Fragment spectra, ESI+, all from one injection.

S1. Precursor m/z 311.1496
83.0492 : 25.2 (C5H7O+)
87.0444 : 24.5 (C4H7O2+)
93.0699 : 25.2 (C7H9+)
97.0651 : 51.2 (C6H9O+)
99.0441 : 31.2 (C5H7O2+)
107.0859 : 33.3 (C8H11+)
109.0651 : 37.3 (C7H9O+)
111.0444 : 29.8 (C6H7O2+)
111.0807 : 24.5 (C7H11O+)
113.0598 : 31.6 (C6H9O2+)
119.0490 : 25.0 (C8H7O+)
123.0804 : 60.4 (C8H11O+)
125.0598 : 44.5 (C7H9O2+)
139.0753 : 28.6 (C8H11O2+)
153.0910 : 23.3 (C9H13O2+)
165.0911 : 26.3 (C10H13O2+)
187.1118 : 26.5 (C13H15O+)
191.1066 : 31.7 (C12H15O2+)
205.1227 : 32.5 (C13H17O2+)
219.1388 : 29.0 (C14H19O2+)
229.1224 : 33.4 (C15H17O2+)
233.1169 : 42.8 (C14H17O3+)
247.1332 : 52.8 (C15H19O3+)
251.1276 : 59.3 (C14H19O4+)
265.1436 : 47.3 (C15H21O4+)
275.1280 : 45.8 (C16H19O4+)
293.1386 : 100.0 (C16H21O5+)
311.1491 : 83.0 (C16H23O6+ precursor)
Assignment: Ion formula C16H23O6+; adduct and structure open. Confidence 0.99. RT = 275 s

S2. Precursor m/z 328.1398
74.0965 : 12.0
89.0600 : 10.2 (C4H9O2+)
99.0446 : 9.7 (C5H7O2+)
103.0394 : 18.2 (C4H7O3+)
177.0911 : 15.7 (C11H13O2+)
191.1071 : 9.6 (C12H15O2+)
201.0904 : 13.5 (C13H13O2+)
203.1064 : 13.6 (C13H15O2+)
205.0862 : 14.7 (C12H13O3+)
219.1022 : 17.7 (C13H15O3+)
229.0863 : 13.3 (C14H13O3+)
233.0813 : 15.5 (C13H13O4+)
247.0966 : 41.7 (C14H15O4+)
247.1334 : 12.5
251.0913 : 11.1 (C13H15O5+)
265.1071 : 39.9 (C14H17O5+)
275.0916 : 35.0 (C15H15O5+)
275.1280 : 18.4
292.1204 : 13.2
293.0663 : 16.9
293.1024 : 100.0 (C15H17O6+)
293.1382 : 23.1
310.0953 : 12.7
310.1297 : 26.3 (C15H20NO6+)
311.0779 : 10.0
311.1131 : 87.5 (C15H19O7+)
311.1487 : 12.4
328.1404 : 46.4 (C15H22NO7+ precursor)
Assignment: Ion formula C15H22NO7+; adduct and structure open. Confidence 1.00. RT = 193 s

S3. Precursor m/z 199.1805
69.0699 : 2.5 (C5H9+)
81.0700 : 8.3 (C6H9+)
93.0702 : 6.4 (C7H9+)
95.0494 : 6.0 (C6H7O+)
95.0858 : 5.9 (C7H11+)
97.0650 : 4.9 (C6H9O+)
99.0443 : 2.8
107.0858 : 4.3 (C8H11+)
109.0650 : 5.2 (C7H9O+)
111.0443 : 3.1
111.0807 : 6.0 (C7H11O+)
121.0650 : 4.4
123.0805 : 3.6
125.0026 : 3.2
125.0599 : 3.3
135.0804 : 10.2
137.1324 : 56.8 (C10H17+)
139.0393 : 4.6
139.0754 : 10.1
141.0545 : 2.9
153.0547 : 8.2
153.0910 : 8.9
154.0859 : 2.5
163.0752 : 6.4
181.0495 : 5.1
181.0850 : 13.6
182.1538 : 18.8 (C11H20NO+)
199.1803 : 100.0 (C11H23N2O+ precursor)
Assignment: Ion formula C11H23N2O+; adduct and structure open. Confidence 1.00. RT = 169 s

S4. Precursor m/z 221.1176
95.0494 : 16.2 (C6H7O+)
105.0702 : 14.7 (C8H9+)
107.0859 : 11.9 (C8H11+)
109.0651 : 18.0 (C7H9O+)
111.0443 : 28.5
113.0600 : 31.0
119.0856 : 17.6 (C9H11+)
123.0806 : 6.1 (C8H11O+)
131.0856 : 8.9 (C10H11+)
133.1012 : 23.4 (C10H13+)
135.0805 : 12.8
137.0961 : 9.5
147.0807 : 13.2 (C10H11O+)
147.1169 : 23.4 (C11H15+)
151.1117 : 10.9
157.1012 : 19.1 (C12H13+)
159.1168 : 12.3 (C12H15+)
161.0960 : 27.0 (C11H13O+)
163.0750 : 6.9
175.0765 : 8.7
175.1117 : 100.0 (C12H15O+)
176.1433 : 6.6
179.1064 : 19.1 (C11H15O2+)
185.0955 : 6.1 (C13H13O+)
193.1220 : 12.5 (C12H17O2+)
203.0693 : 6.1
203.1064 : 43.4 (C13H15O2+)
221.1170 : 94.6 (C13H17O3+ precursor)
Assignment: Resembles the [M+H]+ spectrum of Terrecyclic Acid (C=C1C(=O)CC2C3CCC(C(=O)O)C12CC3(C)C, m/z 249.1485); the precursor differs by -C2H4. 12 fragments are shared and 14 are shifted. Formula C13H16O3, [M+H]+. The link is tentative. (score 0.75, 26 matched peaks). RT = 250 s

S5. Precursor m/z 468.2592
74.0964 : 8.1
87.0441 : 4.2 (C4H7O2+)
89.0598 : 4.3 (C4H9O2+)
97.0651 : 4.7 (C6H9O+)
123.0804 : 4.1 (C8H11O+)
130.1590 : 32.2
135.0803 : 42.7 (C9H11O+)
173.0959 : 6.3 (C12H13O+)
209.1171 : 100.0 (C12H17O3+)
283.1541 : 16.4 (C15H23O5+)
369.1703 : 4.1 (C22H25O5+)
415.1696 : 5.6
433.1820 : 8.3
Assignment: Ion formula C24H38NO8+; adduct and structure open. Likely class: Benzene and substituted derivatives. Confidence 0.92. RT = 277 s

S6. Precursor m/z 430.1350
217.0866 : 14.9 (C13H13O3+)
259.0977 : 18.8 (C15H15O4+)
285.0753 : 19.1 (C16H13O5+)
285.1137 : 16.5 (C17H17O4+)
287.0918 : 19.1 (C16H15O5+)
289.0719 : 18.5 (C15H13O6+)
303.0871 : 31.9 (C16H15O6+)
313.0710 : 20.0 (C17H13O6+)
321.0977 : 20.5 (C16H17O7+)
331.0453 : 18.2 (C16H11O8+)
331.0818 : 49.8 (C17H15O7+)
331.1197 : 20.4
335.0771 : 15.5 (C16H15O8+)
349.0552 : 26.8 (C16H13O9+)
349.0923 : 68.1 (C17H17O8+)
349.1294 : 19.9
359.0726 : 27.1
359.1168 : 27.9
367.0645 : 13.9 (C16H15O10+)
367.1032 : 35.8 (C17H19O9+)
377.0481 : 25.0
377.0873 : 71.5 (C18H17O9+)
377.1285 : 30.4
395.0578 : 28.2
395.0961 : 100.0 (C18H19O10+)
395.1354 : 25.8
413.1073 : 41.6 (C18H21O11+)
430.1361 : 14.7 (C18H24NO11+ precursor)
Assignment: Ion C18H24NO11+, likely [M+NH4]+ of C18H20O11; structure open. Confidence 0.91. RT = 165 s

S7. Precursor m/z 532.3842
57.0701 : 53.8 (C4H9+)
74.0965 : 26.2
87.0443 : 13.1 (C4H7O2+)
89.0599 : 100.0
93.0702 : 5.8 (C7H9+)
97.0651 : 15.5 (C6H9O+)
99.0443 : 10.5 (C5H7O2+)
101.0600 : 6.1 (C5H9O2+)
109.0651 : 6.8 (C7H9O+)
111.0806 : 6.0 (C7H11O+)
113.0598 : 8.9 (C6H9O2+)
115.0755 : 5.9 (C6H11O2+)
121.0649 : 39.2 (C8H9O+)
123.0806 : 14.9 (C8H11O+)
125.0596 : 5.1 (C7H9O2+)
130.1590 : 30.5
133.0859 : 68.6
147.0806 : 14.0 (C10H11O+)
165.0910 : 30.1 (C10H13O2+)
169.0862 : 6.0 (C9H13O3+)
177.1121 : 18.6
209.1173 : 14.8 (C12H17O3+)
233.1901 : 28.0 (C16H25O+)
277.2165 : 36.2 (C18H29O2+)
321.2425 : 8.4
403.2326 : 29.8 (C20H35O8+)
515.3572 : 36.5 (C28H51O8+)
532.3811 : 12.2 (C28H54NO8+ precursor)
Assignment: Ion formula C28H54NO8+; adduct and structure open. Likely class: Benzene and substituted derivatives. Confidence 1.00. RT = 332 s

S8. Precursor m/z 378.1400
74.0964 : 20.5
95.0492 : 18.9 (C6H7O+)
97.0651 : 24.4 (C6H9O+)
99.0443 : 22.2 (C5H7O2+)
109.0652 : 22.3 (C7H9O+)
139.0751 : 21.6 (C8H11O2+)
163.0752 : 24.1 (C10H11O2+)
167.0703 : 21.0 (C9H11O3+)
169.0861 : 20.1 (C9H13O3+)
181.0857 : 39.0 (C10H13O3+)
199.0961 : 31.4 (C10H15O4+)
207.1001 : 20.7
233.0813 : 19.3 (C13H13O4+)
235.0963 : 24.9 (C13H15O4+)
237.0761 : 30.6 (C12H13O5+)
251.0921 : 25.6 (C13H15O5+)
261.0772 : 20.8 (C14H13O5+)
269.1015 : 20.1 (C13H17O6+)
279.0865 : 51.9 (C14H15O6+)
279.1222 : 22.7
297.0971 : 82.5 (C14H17O7+)
307.0811 : 29.7 (C15H15O7+)
307.1174 : 27.3
315.1078 : 36.5 (C14H19O8+)
325.0920 : 87.6 (C15H17O8+)
325.1282 : 42.2
343.1022 : 100.0 (C15H19O9+)
343.1386 : 32.7
Assignment: Ion formula C15H24NO10+; adduct and structure open. Confidence 1.00. RT = 185 s

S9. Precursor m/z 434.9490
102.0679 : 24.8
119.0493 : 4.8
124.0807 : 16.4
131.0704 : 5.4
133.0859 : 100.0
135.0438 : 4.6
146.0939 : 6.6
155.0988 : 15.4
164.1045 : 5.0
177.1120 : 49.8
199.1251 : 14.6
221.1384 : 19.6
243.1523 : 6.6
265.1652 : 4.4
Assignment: No confident match or formula. RT = 257 s

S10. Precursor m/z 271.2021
81.0700 : 4.2 (C6H9+)
95.0858 : 3.5 (C7H11+)
100.0396 : 7.4 (C4H6NO2+)
101.0235 : 2.0 (C4H5O3+)
109.0651 : 1.9 (C7H9O+)
118.0500 : 5.0 (C4H8NO3+)
126.0551 : 1.7 (C6H8NO2+)
130.0500 : 3.9 (C5H8NO3+)
135.0801 : 1.8 (C9H11O+)
137.0595 : 1.6 (C8H9O2+)
137.1324 : 16.8 (C10H17+)
151.0751 : 1.6
154.1590 : 2.8 (C10H20N+)
163.0757 : 1.7
165.0544 : 2.0
165.0911 : 1.9
179.0699 : 2.6
189.0901 : 1.7
207.0651 : 3.2
207.1012 : 1.8
225.0755 : 3.2
235.0605 : 1.6
235.0958 : 2.1
236.1645 : 8.6 (C14H22NO2+)
253.0697 : 3.3
253.1058 : 2.1
254.1751 : 19.0 (C14H24NO3+)
271.2016 : 100.0 (C14H27N2O3+ precursor)
Assignment: Ion formula probably C14H27N2O3+. Confidence 0.84. RT = 176 s

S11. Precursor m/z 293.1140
88.0758 : 2.0 (C4H10NO+)
95.0493 : 1.8 (C6H7O+)
101.0601 : 2.6 (C5H9O2+)
111.0446 : 2.3 (C6H7O2+)
121.0648 : 1.6 (C8H9O+)
149.0233 : 1.8 (C8H5O3+)
178.0861 : 2.8 (C10H12NO2+)
189.1025 : 1.6 (C11H13N2O+)
201.0550 : 3.1 (C12H9O3+)
205.0485 : 1.8
219.0667 : 2.5
231.1130 : 3.9 (C13H15N2O2+)
233.0928 : 1.7 (C12H13N2O3+)
240.0590 : 1.9
243.0767 : 12.3 (C13H11N2O3+)
247.0624 : 3.3
247.1108 : 3.9
247.1506 : 1.8
249.0875 : 2.6 (C12H13N2O4+)
249.1219 : 4.4
257.0900 : 1.9
258.0736 : 4.2
261.0865 : 4.9 (C13H13N2O4+)
275.0641 : 6.1
275.1029 : 24.1 (C14H15N2O4+)
275.1363 : 1.6
276.0862 : 2.5 (C14H14NO5+)
293.1144 : 100.0 (C14H17N2O5+ precursor)
Assignment: Ion C14H17N2O5+, likely [M+H]+ of C14H16N2O5; structure open. Confidence 0.73. RT = 144 s

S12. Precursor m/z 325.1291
57.0337 : 21.4 (C3H5O+)
97.0651 : 20.7 (C6H9O+)
99.0443 : 20.0 (C5H7O2+)
109.0650 : 20.8 (C7H9O+)
119.0856 : 19.1 (C9H11+)
123.0805 : 18.6 (C8H11O+)
125.0598 : 18.8 (C7H9O2+)
135.0803 : 20.9 (C9H11O+)
161.0961 : 21.6 (C11H13O+)
173.0959 : 28.9 (C12H13O+)
175.0751 : 17.8 (C11H11O2+)
177.0905 : 23.2 (C11H13O2+)
187.1115 : 23.7 (C13H15O+)
191.1066 : 30.0 (C12H15O2+)
201.0911 : 27.1 (C13H13O2+)
215.1069 : 37.7 (C14H15O2+)
219.1017 : 41.7 (C13H15O3+)
233.1169 : 34.0 (C14H17O3+)
243.1019 : 36.5 (C15H15O3+)
247.0967 : 35.0 (C14H15O4+)
261.1127 : 62.6 (C15H17O4+)
265.1080 : 24.5 (C14H17O5+)
279.1234 : 62.3 (C15H19O5+)
289.1075 : 49.2 (C16H17O5+)
289.1437 : 26.2
307.1186 : 95.8 (C16H19O6+)
307.1551 : 33.3
325.1294 : 100.0 (C16H21O7+ precursor)
Assignment: Ion formula C16H21O7+; adduct and structure open. Confidence 1.00. RT = 217 s

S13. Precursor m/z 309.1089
59.0494 : 4.1 (C3H7O+)
145.0647 : 1.3 (C10H9O+)
147.0442 : 1.6 (C9H7O2+)
147.0805 : 1.2 (C10H11O+)
173.0597 : 1.7 (C11H9O2+)
175.0386 : 1.3 (C10H7O3+)
175.0744 : 1.3
189.0546 : 1.8 (C11H9O3+)
217.0497 : 2.4 (C12H9O4+)
219.1134 : 4.3 (C12H15N2O2+)
221.0440 : 1.4 (C11H9O5+)
228.0600 : 2.0
235.0607 : 1.4 (C12H11O5+)
245.0453 : 2.3 (C13H9O5+)
245.0914 : 1.8 (C13H13N2O3+)
247.1088 : 2.8 (C13H15N2O3+)
249.0880 : 1.2 (C12H13N2O4+)
263.0574 : 2.5
263.1038 : 4.2 (C13H15N2O4+)
265.1190 : 5.0 (C13H17N2O4+)
273.0410 : 1.2
273.0872 : 18.7 (C14H13N2O4+)
274.0681 : 2.3
291.0589 : 3.3
291.0980 : 27.8 (C14H15N2O5+)
291.1339 : 3.4
292.0831 : 3.3 (C14H14NO6+)
309.1092 : 100.0 (C14H17N2O6+ precursor)
Assignment: Ion C14H17N2O6+, likely [M+H]+ of C14H16N2O6; structure open. Confidence 0.85. RT = 138 s

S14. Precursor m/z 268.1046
117.0549 : 5.8 (C5H9O3+)
136.0617 : 17.1 (C5H6N5+)
152.0567 : 100.0 (C5H6N5O+)
176.0702 : 4.0
178.0864 : 4.1
191.0812 : 14.5
194.0806 : 6.1
204.0649 : 9.3
206.0811 : 5.3
209.0928 : 4.2
222.0757 : 10.4 (C9H10N4O3+•)
224.0919 : 5.0
232.0609 : 6.6
232.0977 : 5.1
250.0694 : 24.3 (C10H10N4O4+•)
250.1103 : 7.2
Assignment: Ion C10H14N5O4+, likely [M+H]+ of C10H13N5O4; structure open. Confidence 0.98. RT = 132 s

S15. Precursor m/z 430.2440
74.0965 : 100.0
95.0858 : 8.2 (C7H11+)
97.0651 : 20.3 (C6H9O+)
99.0442 : 9.9 (C5H7O2+)
101.0602 : 7.8 (C5H9O2+)
107.0856 : 5.8 (C8H11+)
109.0651 : 13.9 (C7H9O+)
109.1015 : 5.1 (C8H13+)
111.0442 : 9.7 (C6H7O2+)
111.0807 : 10.0 (C7H11O+)
113.0600 : 12.5 (C6H9O2+)
115.0758 : 6.5 (C6H11O2+)
121.1016 : 5.9 (C9H13+)
123.0805 : 20.9 (C8H11O+)
125.0598 : 7.8 (C7H9O2+)
127.0753 : 5.4 (C7H11O2+)
130.1590 : 44.7
137.0958 : 8.1 (C9H13O+)
139.0747 : 6.4 (C8H11O2+)
141.0910 : 4.3 (C8H13O2+)
151.0760 : 5.5 (C9H11O2+)
153.0547 : 4.3 (C8H9O3+)
153.0911 : 6.7 (C9H13O2+)
157.0866 : 4.8 (C8H13O3+)
165.0908 : 8.9 (C10H13O2+)
169.0861 : 13.5 (C9H13O3+)
183.1017 : 6.9 (C10H15O3+)
395.2075 : 5.4 (C21H31O7+)
Assignment: Ion formula probably C21H36NO8+. Confidence 0.89. RT = 334 s

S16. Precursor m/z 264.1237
141.0546 : 2.8 (C7H9O3+)
144.0657 : 37.3 (C6H10NO3+)
165.0910 : 1.9 (C10H13O2+)
169.0860 : 4.6 (C9H13O3+)
183.0653 : 2.5 (C9H11O4+)
187.0749 : 4.2 (C12H11O2+)
190.0711 : 6.9
193.0855 : 2.0 (C11H13O3+)
201.0757 : 2.3
205.0849 : 1.8
211.0608 : 2.1
211.0960 : 3.1 (C11H15O4+)
220.1339 : 1.5 (C13H18NO2+)
229.0719 : 4.3
229.1064 : 2.0
246.0777 : 3.0
246.1133 : 4.1 (C14H16NO3+)
264.1239 : 100.0 (C14H18NO4+ precursor)
Assignment: Ion C14H18NO4+, likely [M+H]+ of C14H17NO4; structure open. Confidence 0.80. RT = 139 s

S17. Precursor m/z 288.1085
109.0650 : 17.6 (C7H9O+)
137.0592 : 19.2 (C8H9O2+)
147.0804 : 15.6 (C10H11O+)
151.0754 : 16.0 (C9H11O2+)
163.0755 : 18.8 (C10H11O2+)
165.0548 : 15.8 (C9H9O3+)
167.0702 : 16.1 (C9H11O3+)
179.0703 : 28.8 (C10H11O3+)
181.0858 : 15.7 (C10H13O3+)
189.0545 : 17.5 (C11H9O3+)
189.0907 : 22.3
193.0500 : 14.8 (C10H9O4+)
207.0647 : 56.5 (C11H11O4+)
207.1011 : 24.8
211.0603 : 16.6 (C10H11O5+)
217.0862 : 14.9
224.0926 : 38.9 (C11H14NO4+)
225.0757 : 74.4 (C11H13O5+)
235.0603 : 39.6 (C12H11O5+)
235.0964 : 48.6
242.1022 : 24.0 (C11H16NO5+)
252.0878 : 27.3 (C12H14NO5+)
253.0709 : 100.0 (C12H13O6+)
253.1074 : 62.4
270.0977 : 72.4 (C12H16NO6+)
271.0817 : 97.3 (C12H15O7+)
271.1180 : 42.8
288.1074 : 22.3 (C12H18NO7+ precursor)
Assignment: Ion formula C12H18NO7+; adduct and structure open. Confidence 0.91. RT = 163 s

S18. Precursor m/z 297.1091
149.0600 : 4.7 (C9H9O2+)
161.0594 : 5.5 (C10H9O2+)
177.0540 : 5.9 (C10H9O3+)
189.0549 : 4.2 (C11H9O3+)
191.0340 : 4.8 (C10H7O4+)
191.0701 : 4.0 (C11H11O3+)
205.0489 : 11.3 (C11H9O4+)
207.0656 : 4.9 (C11H11O4+)
215.0705 : 4.7
217.1057 : 6.7
219.0794 : 9.5
223.0610 : 4.9 (C11H11O5+)
233.0442 : 11.0 (C12H9O5+)
233.0925 : 7.7 (C12H13N2O3+)
235.1080 : 7.7 (C12H15N2O3+)
237.0868 : 4.7 (C11H13N2O4+)
251.0533 : 10.4
251.1056 : 8.8
252.0880 : 4.3 (C12H14NO5+)
253.1185 : 4.9 (C12H17N2O4+)
261.0867 : 14.1 (C13H13N2O4+)
261.1242 : 4.5
262.0712 : 5.6 (C13H12NO5+)
279.0536 : 8.0
279.0980 : 70.2 (C13H15N2O5+)
279.1339 : 14.2
280.0832 : 7.6 (C13H14NO6+)
297.1088 : 100.0 (C13H17N2O6+ precursor)
Assignment: Ion formula C13H17N2O6+; adduct and structure open. Confidence 0.98. RT = 145 s

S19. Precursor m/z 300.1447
74.0965 : 40.2
97.0652 : 10.5 (C6H9O+)
99.0442 : 10.2 (C5H7O2+)
109.0650 : 10.7 (C7H9O+)
111.0443 : 15.2 (C6H7O2+)
113.0598 : 14.2 (C6H9O2+)
123.0803 : 13.8 (C8H11O+)
149.0963 : 11.1 (C10H13O+)
175.1115 : 9.6 (C12H15O+)
177.0907 : 22.4 (C11H13O2+)
179.0703 : 9.9 (C10H11O3+)
179.1066 : 15.9 (C11H15O2+)
191.1066 : 24.0 (C12H15O2+)
195.1015 : 29.2 (C11H15O3+)
205.0860 : 15.4 (C12H13O3+)
205.1216 : 9.7 (C13H17O2+)
219.1019 : 50.8 (C13H15O3+)
219.1375 : 27.1
223.0966 : 13.4 (C12H15O4+)
237.1124 : 65.1 (C13H17O4+)
237.1474 : 12.3
247.0968 : 28.6 (C14H15O4+)
247.1334 : 29.7
265.1074 : 98.6 (C14H17O5+)
265.1436 : 48.1
283.1182 : 100.0 (C14H19O6+)
283.1536 : 31.2
300.1463 : 18.7 (C14H22NO6+ precursor)
Assignment: Ion formula C14H22NO6+; adduct and structure open. Confidence 1.00. RT = 254 s

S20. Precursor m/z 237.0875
71.0492 : 3.5 (C4H7O+)
83.0491 : 2.1 (C5H7O+)
101.0238 : 3.9 (C4H5O3+)
101.0601 : 2.1 (C5H9O2+)
115.0754 : 3.5
119.0703 : 6.3
137.0807 : 4.7
138.0548 : 2.2 (C7H8NO2+)
146.0600 : 2.1 (C9H8NO+)
175.0864 : 3.3 (C10H11N2O+)
177.0662 : 1.6 (C9H9N2O2+)
191.0342 : 1.9 (C10H7O4+)
191.0825 : 4.9 (C10H11N2O2+)
191.1178 : 1.6
193.0965 : 4.4 (C10H13N2O2+)
201.0654 : 4.1 (C11H9N2O2+)
209.0923 : 7.1 (C10H13N2O3+)
219.0409 : 1.6
219.0762 : 33.7 (C11H11N2O3+)
219.1101 : 7.4
220.0598 : 2.2 (C11H10NO4+)
237.0877 : 100.0 (C11H13N2O4+ precursor)
Assignment: Ion formula C11H13N2O4+; adduct and structure open. Confidence 1.00. RT = 135 s

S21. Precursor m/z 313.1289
97.0651 : 25.1 (C6H9O+)
109.0650 : 68.0 (C7H9O+)
111.0444 : 23.5 (C6H7O2+)
123.0805 : 40.1 (C8H11O+)
125.0601 : 24.3 (C7H9O2+)
151.0751 : 25.4 (C9H11O2+)
161.0961 : 31.3 (C11H13O+)
163.0749 : 26.7 (C10H11O2+)
169.0859 : 92.5 (C9H13O3+)
175.0750 : 23.0 (C11H11O2+)
177.0908 : 25.2 (C11H13O2+)
189.0907 : 41.6 (C12H13O2+)
203.1064 : 47.7 (C13H15O2+)
205.1219 : 23.7 (C13H17O2+)
207.1011 : 37.9 (C12H15O3+)
217.0862 : 25.9 (C13H13O3+)
221.1169 : 37.6 (C13H17O3+)
231.1019 : 50.9 (C14H15O3+)
235.0958 : 30.3 (C13H15O4+)
249.1122 : 84.1 (C14H17O4+)
253.1058 : 24.7
259.0964 : 23.8 (C15H15O4+)
267.1223 : 49.2 (C14H19O5+)
277.1075 : 64.8 (C15H17O5+)
277.1432 : 23.6
295.1182 : 100.0 (C15H19O6+)
295.1542 : 23.7
313.1259 : 49.7 (C15H21O7+ precursor)
Assignment: Ion C15H21O7+, likely [M+H]+ of C15H20O7; structure open. Confidence 0.94. RT = 217 s

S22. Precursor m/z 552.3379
73.0649 : 4.9 (C4H9O+)
74.0964 : 13.2
87.0443 : 12.4 (C4H7O2+)
89.0599 : 84.6 (C4H9O2+)
91.0544 : 4.6 (C7H7+)
93.0702 : 16.7 (C7H9+)
97.0652 : 13.9 (C6H9O+)
99.0444 : 12.4 (C5H7O2+)
101.0602 : 5.7 (C5H9O2+)
109.0652 : 7.2 (C7H9O+)
111.0807 : 7.2 (C7H11O+)
113.0598 : 6.7 (C6H9O2+)
115.0755 : 5.1 (C6H11O2+)
119.0859 : 4.2 (C9H11+)
121.0650 : 100.0 (C8H9O+)
123.0805 : 10.8 (C8H11O+)
125.0598 : 5.1 (C7H9O2+)
130.1590 : 23.1
133.0859 : 50.9 (C6H13O3+)
139.0755 : 4.8 (C8H11O2+)
147.0805 : 10.2 (C10H11O+)
165.0911 : 53.7 (C10H13O2+)
169.0861 : 5.5 (C9H13O3+)
177.1122 : 16.3 (C8H17O4+)
191.1068 : 4.8 (C12H15O2+)
209.1171 : 20.3 (C12H17O3+)
535.3154 : 11.2
552.3345 : 4.7 (C26H50NO11+ precursor)
Assignment: Ion formula C26H50NO11+; adduct and structure open. Likely class: Phenol ethers. Confidence 1.00. RT = 306 s

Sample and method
Species named by the depositors: Cyanobacteria
Mass spectrometer: Q Exactive
Preparation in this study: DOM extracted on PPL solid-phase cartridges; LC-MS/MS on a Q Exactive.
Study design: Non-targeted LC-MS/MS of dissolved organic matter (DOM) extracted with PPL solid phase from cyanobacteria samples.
Material: dissolved organic matter PPL extract
Extract: PPL solid phase extraction
Data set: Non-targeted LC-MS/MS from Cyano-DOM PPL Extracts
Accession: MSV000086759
